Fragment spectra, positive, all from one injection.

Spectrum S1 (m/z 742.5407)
184.074: 100 | 601.520: 82 "C39H69O4+ (C2H8NO4P lost)" | 602.521: 29 | 146.983: 25 "C4H4O4P+" | 703.464: 24 | 164.006: 20 | 666.480: 15 "C38H69NO6P+ (C3H8O2 lost)" | 683.466: 11 "C38H68O8P+ (C3H9N lost)" | 680.505: 11 | 739.562: 10 | 556.508: 10 "C37H66NO2+ (C4H11O6P lost)" | 279.267: 9 "C19H35O+" | 600.508: 8 "C35H71NO4P+ (C6H6O4 lost)" | 681.506: 8 | 684.464: 8 "C37H67NO8P+ (C4H10 lost)" | 725.541: 8 | 542.486: 7 | 667.485: 7 | 557.506: 7 "C34H70O3P+ (C7H7NO5 lost)" | 740.575: 6 | 726.561: 6 | 185.079: 6
ID: Ion formula C41H77NO8P+; adduct and structure open. Class: Glycerophospholipids. (p = 0.99). It comes off at 13.2 min.

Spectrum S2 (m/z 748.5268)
184.073: 100 "C5H15NO4P+" | 361.275: 28 | 745.546: 19 | 385.267: 15 | 185.081: 13 "C9H13O4+" | 359.261: 13 | 362.272: 13 | 609.538: 11 | 360.261: 10 | 746.558: 9 | 155.018: 9 | 746.494: 8 | 607.509: 8 "C41H67O3+ (C2H8NO4P lost)" | 668.483: 7 | 364.258: 7 "C18H39NO4P+" | 386.276: 7 | 388.251: 7 | 568.497: 7 | 390.275: 7 | 102.091: 6 "C5H12NO+" | 254.209: 6 "C15H28NO2+" | 745.608: 6
ID: Tentative composition C43H75NO7P+. Class: Glycerophospholipids. (p = 0.84). It comes off at 9.4 min.

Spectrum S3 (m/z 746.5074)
385.273: 100 | 184.076: 69 "C12H10NO+" | 746.503: 69 "C41H74NNaO7P+ precursor" | 164.006: 48 "C2H8NNaO4P+" | 703.468: 47 "C39H69NaO7P+ (C2H5N lost)" | 605.489: 35 "C39H66NaO3+ (C2H8NO4P lost)" | 602.517: 33 | 704.465: 30 "C38H68NNaO7P+ (C3H6 lost)" | 279.261: 23 | 387.289: 22 | 361.272: 22 | 185.073: 18 | 609.510: 17 | 386.285: 16 | 145.995: 16 | 463.220: 15 "C23H37NaO6P+" | 633.444: 14 | 120.966: 14 | 464.234: 14 | 315.220: 12 | 583.531: 12 | 125.070: 11
ID: Ion formula C41H74NNaO7P+; adduct and structure open. Class: Glycerophospholipids. This ion alone may not settle the call. (p = 0.94). It comes off at 10.3 min.

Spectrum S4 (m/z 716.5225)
184.074: 100 | 575.501: 34 "C37H67O4+ (C2H8NO4P lost)" | 321.134: 23 | 576.511: 21 "C33H71NO4P+ (C6H4O4 lost)" | 339.143: 13 | 714.550: 10 | 714.484: 9 | 666.487: 7 | 185.074: 7 | 713.545: 7 | 146.978: 6 | 713.471: 6 | 275.128: 5 "C16H19O4+" | 86.097: 5 "C5H12N+" | 247.127: 5 | 659.449: 5 | 270.720: 5 | 340.143: 5 | 542.489: 5 "C36H64NO2+ (C3H11O6P lost)" | 323.140: 4 | 338.139: 4 | 520.502: 4
ID: Ion formula C39H75NO8P+; adduct and structure open. Class: Glycerophospholipids. (p = 0.99). It comes off at 10.1 min.

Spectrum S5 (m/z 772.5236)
184.073: 100 | 164.007: 57 "C2H8NNaO4P+" | 729.487: 50 "C41H71NaO7P+ (C2H5N lost)" | 111.092: 44 | 772.523: 41 "C43H76NNaO7P+ precursor" | 631.506: 28 | 730.479: 25 "C40H70NNaO7P+ (C3H6 lost)" | 769.496: 23 | 108.082: 20 "C7H10N+" | 110.073: 20 | 113.072: 18 | 109.077: 18 | 770.507: 17 | 731.493: 15 | 361.273: 15 | 609.514: 14 | 185.079: 13 | 542.484: 10 | 768.502: 10 | 387.291: 10 | 463.218: 10 "C23H37NaO6P+" | 95.085: 9 "C7H11+"
ID: Ion formula C43H76NNaO7P+; adduct and structure open. Class: Glycerophospholipids. This ion alone may not settle the call. (p = 0.93). It comes off at 13.2 min.

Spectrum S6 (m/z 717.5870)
184.073: 100 "C5H15NO4P+" | 575.498: 26 | 339.139: 9 | 321.132: 8 | 715.548: 7 | 659.450: 7 | 715.468: 7 | 576.497: 6 | 714.545: 5 | 293.136: 4
ID: sphingomyelin; SM 35:1;O2; C40H81N2O6P; [M+H]+. It comes off at 10.1 min.

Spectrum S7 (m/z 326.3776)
186.222: 100 "C12H28N+ (C10H20 lost)" | 326.378: 90 "C22H48N+ precursor" | 148.072: 9 | 181.118: 9 | 184.205: 7 "C12H26N+ (C10H22 lost)" | 202.872: 7 | 204.888: 7 | 131.971: 6 | 172.864: 6 | 208.881: 6 | 172.985: 6 | 195.118: 6 | 195.947: 5 | 240.104: 5 | 286.128: 5
ID: Didecyl-dimethylammonium, CCCCCCCCCC[N+](C)(C)CCCCCCCCCC or a close isomer (C22H48N, [M]+). Class: Organonitrogen compounds. (p = 0.94). It comes off at 8.5 min.
Possible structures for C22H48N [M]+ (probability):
- Didecyl-dimethylammonium, CCCCCCCCCC[N+](C)(C)CCCCCCCCCC 43%
- not listed 57%

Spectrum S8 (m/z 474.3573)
362.232: 100 "C21H32NO4+ (C8H16 lost)" | 288.235: 84 | 160.112: 56 "C11H14N+" | 363.239: 39 | 250.106: 33 "C13H16NO4+" | 316.227: 22 "C20H30NO2+ (C9H18O2 lost)" | 206.119: 21 "C12H16NO2+" | 474.353: 13 "C29H48NO4+ precursor" | 158.097: 8 "C11H12N+" | 289.245: 7 | 218.121: 7 | 211.133: 6 "C12H19O3+" | 271.223: 6 | 154.056: 6 | 290.232: 6 "C15H32NO4+ (C14H16 lost)" | 270.205: 5 "C15H28NO3+" | 133.102: 5 "C10H13+" | 222.109: 5 | 208.129: 5 | 243.102: 4 "C15H15O3+" | 256.143: 4 | 364.233: 4
ID: Ion formula C29H48NO4+; adduct and structure open. (p = 0.97). It comes off at 10.4 min.

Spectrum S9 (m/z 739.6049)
381.298: 100 | 382.299: 29 | 184.073: 16 | 341.304: 12 "C21H41O3+" | 599.503: 4
ID: Ion formula C42H84NaO8+; adduct and structure open. (p = 0.96). It comes off at 9.2 min.

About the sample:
Species: Homo sapiens
Acquired on: maXis
Study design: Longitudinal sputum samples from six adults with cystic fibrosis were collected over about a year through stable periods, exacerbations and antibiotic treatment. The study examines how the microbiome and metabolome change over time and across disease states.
Sample metadata: material: sputum; method: Bruker maXis Impact II, C18 reversed-phase LC-MS/MS; clinical group: cystic fibrosis; extract: ethyl acetate and methanol
Project: Longitudinal CF Sputum Samples
